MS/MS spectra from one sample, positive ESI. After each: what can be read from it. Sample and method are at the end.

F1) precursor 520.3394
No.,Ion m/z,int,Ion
1,520.3395,100,precursor
2,184.0735,35,C5H15NO4P+
3,502.3272,11,C26H49NO6P+
4,104.1086,6,C5H14NO+
5,125.0001,2,C2H6O4P+
6,86.0979,1,
7,337.2735,1,
8,258.1110,1,
9,518.6707,1,
10,166.0654,1,
Which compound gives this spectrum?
Fragments are those of a lysophosphatidylcholine. Mass fits LPC 18:2, C26H50NO7P, as [M+H]+. Retention 80 s.

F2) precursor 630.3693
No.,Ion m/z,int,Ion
1,630.3735,100,precursor
2,489.3528,21,
3,531.2610,10,C29H31F2N7O+•
4,119.0879,6,C6H12FO+
5,268.3027,5,C18H38N+
6,465.2447,4,
7,531.2978,4,C32H37F2N4O+
8,83.0861,4,C6H11+
9,570.2072,3,
10,433.6744,2,
11,313.2694,2,C20H35F2+
12,612.3619,1,C36H44F2N7+
13,263.1218,1,C19H16F+
14,195.0381,1,C9H5F2N2O+
15,100.1133,1,
Annotation?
Formula only (level 4): C36H45F2N7O, [M+H]+. Retention 132 s.

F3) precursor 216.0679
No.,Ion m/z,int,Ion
1,199.0421,100,C9H11O3S+
2,216.0698,62,precursor
3,167.0173,38,C8H7O2S+
4,103.0559,29,
5,104.0644,29,
6,77.0400,11,C6H5+
7,135.0785,5,
8,163.1499,5,
9,105.0701,4,
10,78.0517,4,
11,99.0788,4,
12,121.0664,3,
13,107.0894,3,
14,181.1205,3,
15,95.0502,3,
16,78.9848,3,
17,199.0927,2,
18,79.0553,2,
19,123.0826,2,
20,105.0816,2,
21,102.0454,2,
22,199.1315,1,
Annotation?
Composition C9H14NO3S+; not identified further. Class: Benzene and substituted derivatives. Retention 26 s.

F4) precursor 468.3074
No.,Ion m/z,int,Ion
1,468.3065,100,precursor
2,327.2901,83,C20H39O3+
3,450.2952,21,
4,407.2544,8,C20H40O6P+
5,296.2937,7,C19H38NO+
6,283.1728,6,
7,62.0627,3,
8,133.0856,2,
9,89.0595,1,
10,450.2609,1,
11,407.9765,1,
12,408.2719,1,
13,451.3532,1,
14,253.2569,1,
Best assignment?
lysophosphatidylethanolamine; LPE 17:0; C22H46NO7P; [M+H]+. Retention 130 s.

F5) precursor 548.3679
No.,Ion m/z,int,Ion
1,548.3716,100,precursor
2,489.2389,25,
3,184.0730,21,C5H15NO4P+
4,104.1083,10,C5H14NO+
5,530.3582,7,C28H53NO6P+
6,195.0366,7,
7,492.2750,2,
8,365.3114,2,
9,86.0987,2,
10,125.0001,1,C2H6O4P+
11,546.6270,1,
12,492.3520,1,
13,546.5782,1,
14,445.2053,1,
15,531.2741,1,
16,487.6738,1,
17,116.9773,1,
Annotation?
lysophosphatidylcholine; LPC 20:2; C28H54NO7P; [M+H]+. Retention 119 s.

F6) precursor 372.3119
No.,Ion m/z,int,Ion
1,263.2365,100,C18H31O+
2,337.2740,60,C21H37O3+
3,245.2245,51,
4,355.2817,35,
5,372.3094,27,precursor
6,81.0714,12,C6H9+
7,95.0866,12,C7H11+
8,175.1494,10,C13H19+
9,67.0564,9,
10,163.1479,8,C12H19+
11,109.1017,8,C8H13+
12,133.1023,8,C10H13+
13,121.1013,8,C9H13+
14,161.1312,7,
15,151.1477,7,C11H19+
16,123.1187,7,
17,355.3190,6,
18,147.1161,6,C11H15+
19,149.1322,6,C11H17+
20,179.1796,5,C13H23+
21,137.1319,5,C10H17+
22,93.0720,5,
23,355.1120,4,
24,265.2511,4,
25,189.1693,4,
26,135.1179,4,
27,69.0721,4,
28,179.1447,4,
Which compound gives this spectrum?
[M+NH4]+ of MG 18:2, C21H38O4. Retention 141 s.

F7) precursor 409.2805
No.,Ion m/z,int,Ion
1,392.2545,100,C21H34N3O4+
2,308.1970,46,C16H26N3O3+
3,374.2442,36,C21H32N3O3+
4,207.1126,7,C11H15N2O2+
5,409.2813,6,precursor
6,224.1393,6,C11H18N3O2+
7,57.0725,3,
8,290.1849,2,
What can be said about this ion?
Best ion formula, uncertain: C21H37N4O4+. Retention 47 s.

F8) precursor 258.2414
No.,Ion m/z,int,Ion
1,258.2436,100,precursor
2,230.2487,63,C14H32NO+
3,217.0176,42,
4,240.2344,27,C15H30NO+
5,157.0157,12,
6,212.2370,11,C14H30N+
7,207.0322,7,
8,57.0730,6,
9,98.9778,5,
10,241.2121,5,
11,241.1879,5,
12,240.2697,4,
13,241.1463,4,
14,175.0278,4,
15,223.0639,3,
16,72.0437,3,C3H6NO+
17,225.0528,2,
18,212.2274,2,
19,62.0622,1,
20,121.0989,1,
21,71.0859,1,
22,62.0659,1,
23,241.1058,1,
24,190.9972,1,
What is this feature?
Likely formula C15H31NO2 ([M+H]+, ion C15H32NO2+). Retention 79 s.

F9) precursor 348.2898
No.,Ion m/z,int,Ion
1,119.0862,100,C9H11+
2,348.2914,28,precursor
3,331.2060,14,
4,91.0556,11,C7H7+
5,253.1594,1,
6,331.2637,1,
Identity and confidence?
Composition C22H38NO2+; not identified further. Retention 126 s.

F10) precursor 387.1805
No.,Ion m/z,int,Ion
1,105.0714,100,C8H9+
2,387.1820,61,precursor
3,121.0665,14,
4,267.1254,6,C14H19O5+
5,281.1008,5,C14H17O6+
6,119.0501,4,
7,93.0709,4,
8,147.0641,3,
9,129.0592,3,
10,79.0559,2,
11,263.0940,2,
12,69.0361,2,
13,77.0409,2,
14,103.0555,2,
15,369.1666,1,
16,91.0560,1,
17,81.0374,1,
18,85.0304,1,
19,369.1856,1,
Identity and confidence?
Likely formula C22H26O6 ([M+H]+, ion C22H27O6+). Retention 39 s.
Ranked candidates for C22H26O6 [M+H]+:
Cc1ccc(C2OC3COC(c4ccc(C)cc4)OC3C(C(O)CO)O2)cc1 (51%)
Cc1ccc(C2OCC(C3OC(c4ccc(C)cc4)OC3C(O)CO)O2)cc1 (5%)
Cc1ccc(C2OCC(C(O)C(O)C3COC(c4ccc(C)cc4)O3)O2)cc1 (4%)
other (40%)

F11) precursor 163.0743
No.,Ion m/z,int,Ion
1,163.0764,100,precursor
2,105.0347,96,C7H5O+
3,77.0400,62,C6H5+
4,147.0952,4,
5,79.0625,3,
6,117.0714,2,
7,107.0886,2,
8,105.0812,2,
9,53.0416,2,
10,51.0265,2,
Identity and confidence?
Composition C10H11O2+; not identified further. Retention 57 s.

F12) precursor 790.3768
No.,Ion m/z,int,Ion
1,414.2153,100,C20H32NO8+
2,415.2191,86,C17H35O11+
3,387.1796,17,C22H27O6+
4,404.2071,8,C22H30NO6+
5,790.3765,2,precursor
6,267.1246,1,
7,105.0707,1,
Which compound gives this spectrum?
Composition C44H56NO12+; not identified further. This ion alone may not settle the call. Retention 35 s.

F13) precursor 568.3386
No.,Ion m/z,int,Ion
1,568.3389,100,precursor
2,184.0734,34,C5H15NO4P+
3,550.3284,11,C30H49NO6P+
4,104.1076,4,C5H14NO+
5,124.9995,2,C2H6O4P+
6,86.0977,1,
7,566.5164,1,
8,491.2568,1,
9,258.1092,1,
Best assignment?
Level 3: LPC 22:6 | C30H50NO7P | [M+H]+. Retention 76 s.

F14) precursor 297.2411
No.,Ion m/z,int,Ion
1,279.2307,100,C18H31O2+
2,183.1389,38,C11H19O2+
3,261.2207,25,C18H29O+
4,281.0551,17,
5,280.2004,16,
6,95.0882,13,
7,135.1163,12,C10H15+
8,214.9545,12,
9,107.0872,11,
10,251.1745,11,
11,251.2441,11,
12,169.1231,11,C10H17O2+
13,243.2122,10,C18H27+
14,233.2212,8,
15,93.0704,8,C7H9+
16,123.1260,7,
17,59.0619,7,
18,69.0708,6,C5H9+
19,173.1307,6,
20,169.1606,6,
21,109.1023,6,C8H13+
22,81.0687,5,
23,57.0757,5,
24,239.0378,5,
25,237.1553,5,
26,98.9847,5,
27,55.0206,5,
28,209.1844,5,
Identity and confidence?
Composition C18H33O3+; not identified further. Retention 54 s.

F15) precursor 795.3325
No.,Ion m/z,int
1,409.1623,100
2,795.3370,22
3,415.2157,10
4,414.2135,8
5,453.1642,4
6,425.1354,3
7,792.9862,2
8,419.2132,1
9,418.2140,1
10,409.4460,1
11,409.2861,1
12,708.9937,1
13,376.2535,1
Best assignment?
Composition C44H52NaO12+; not identified further. Retention 35 s.

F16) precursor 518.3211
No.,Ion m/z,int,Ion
1,518.3229,100,precursor
2,184.0729,29,C5H15NO4P+
3,500.3073,11,
4,104.1088,6,
5,421.3699,3,
6,86.0994,3,
7,335.2558,2,
8,516.6843,1,
9,501.3427,1,
10,125.0014,1,C2H6O4P+
11,195.0377,1,
What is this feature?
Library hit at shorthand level: LPC 18:3 | C26H48NO7P | [M+H]+. Retention 66 s.

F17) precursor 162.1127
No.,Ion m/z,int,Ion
1,102.0925,100,C5H12NO+
2,58.0677,22,
3,59.0759,17,
4,103.0395,14,C4H7O3+
5,60.0831,14,
6,85.0308,8,
7,162.1122,7,precursor
8,61.0314,5,
9,120.1025,2,
10,57.0357,2,
Which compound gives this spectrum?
Composition C7H16NO3+; not identified further. Retention 21 s.

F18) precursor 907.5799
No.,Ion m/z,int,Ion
1,907.5794,100,precursor
2,454.2937,78,
3,436.2789,19,
4,313.2744,15,C19H37O3+
5,849.4515,5,
6,393.2375,4,
7,743.3883,2,
8,743.2325,1,
9,454.3352,1,
What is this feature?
Composition C42H89N2O14P2+; not identified further. Class: Glycerophospholipids. Retention 104 s.

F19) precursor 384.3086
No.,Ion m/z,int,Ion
1,384.3104,100,precursor
2,349.2749,43,C22H37O3+
3,367.2868,17,C22H39O4+
4,99.0450,10,C5H7O2+
5,331.2686,9,
6,367.2675,8,
7,366.3038,6,C22H40NO3+
8,149.1383,5,
9,59.0609,4,
10,335.2589,4,C21H35O3+
11,233.1809,3,
12,95.0850,3,C7H11+
13,323.9770,3,
14,303.2259,3,
15,123.1151,2,
16,367.1540,2,
17,348.3022,2,
18,293.0897,2,
19,283.1746,2,
20,119.0858,2,
21,252.0720,2,
22,366.2122,1,
23,117.0890,1,
Annotation?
Composition C22H42NO4+; not identified further. Retention 60 s.

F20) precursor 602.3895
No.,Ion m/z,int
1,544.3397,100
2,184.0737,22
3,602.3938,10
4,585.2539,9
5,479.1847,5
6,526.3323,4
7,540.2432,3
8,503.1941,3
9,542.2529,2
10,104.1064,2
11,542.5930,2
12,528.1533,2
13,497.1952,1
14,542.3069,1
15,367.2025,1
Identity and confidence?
Unknown. Retention 76 s.

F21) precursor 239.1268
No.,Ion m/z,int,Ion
1,163.0755,100,C10H11O2+
2,105.0343,61,C7H5O+
3,77.0402,13,
4,239.1282,13,precursor
5,59.0522,12,
6,117.0920,4,
7,123.0443,1,
8,222.1842,1,
9,221.1105,1,
10,79.0554,1,
11,53.0422,1,
Annotation?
Likely formula C13H18O4 ([M+H]+, ion C13H19O4+). Class: Benzene and substituted derivatives. Retention 31 s.
Ranked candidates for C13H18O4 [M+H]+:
1-(2-hydroxypropoxy)propan-2-yl benzoate, CC(O)COCC(C)OC(=O)c1ccccc1 (30%)
3-(3-hydroxypropoxy)propyl benzoate, O=C(OCCCOCCCO)c1ccccc1 (12%)
2-(2-hydroxypropoxy)propyl benzoate, CC(O)COC(C)COC(=O)c1ccccc1 (6%)
1-(1-hydroxypropan-2-yloxy)propan-2-yl benzoate, CC(CO)OCC(C)OC(=O)c1ccccc1 (6%)
2-(1-hydroxypropan-2-yloxy)propyl benzoate, CC(CO)OC(C)COC(=O)c1ccccc1 (3%)
other (43%)

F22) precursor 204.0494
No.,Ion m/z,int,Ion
1,187.0227,100,C8H8FO2S+
2,104.0629,68,
3,204.0499,60,precursor
4,103.0547,21,
5,78.0478,14,
6,77.0400,7,
7,167.0155,4,
8,120.0574,3,
9,91.0537,2,C7H7+ benzyl/tropylium
10,92.0619,1,
11,102.0469,1,
What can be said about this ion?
4-(2-Aminoethyl)benzenesulfonyl fluoride, C8H10FNO2S, [M+H]+, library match (level 2). SMILES NCCc1ccc(S(=O)(=O)F)cc1. Retention 24 s.

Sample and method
Organism or sample type: Mus musculus
Run details: method: positive ion mode; health: diabetic; material: Kidney; genotype: db/db diabetic
Dataset: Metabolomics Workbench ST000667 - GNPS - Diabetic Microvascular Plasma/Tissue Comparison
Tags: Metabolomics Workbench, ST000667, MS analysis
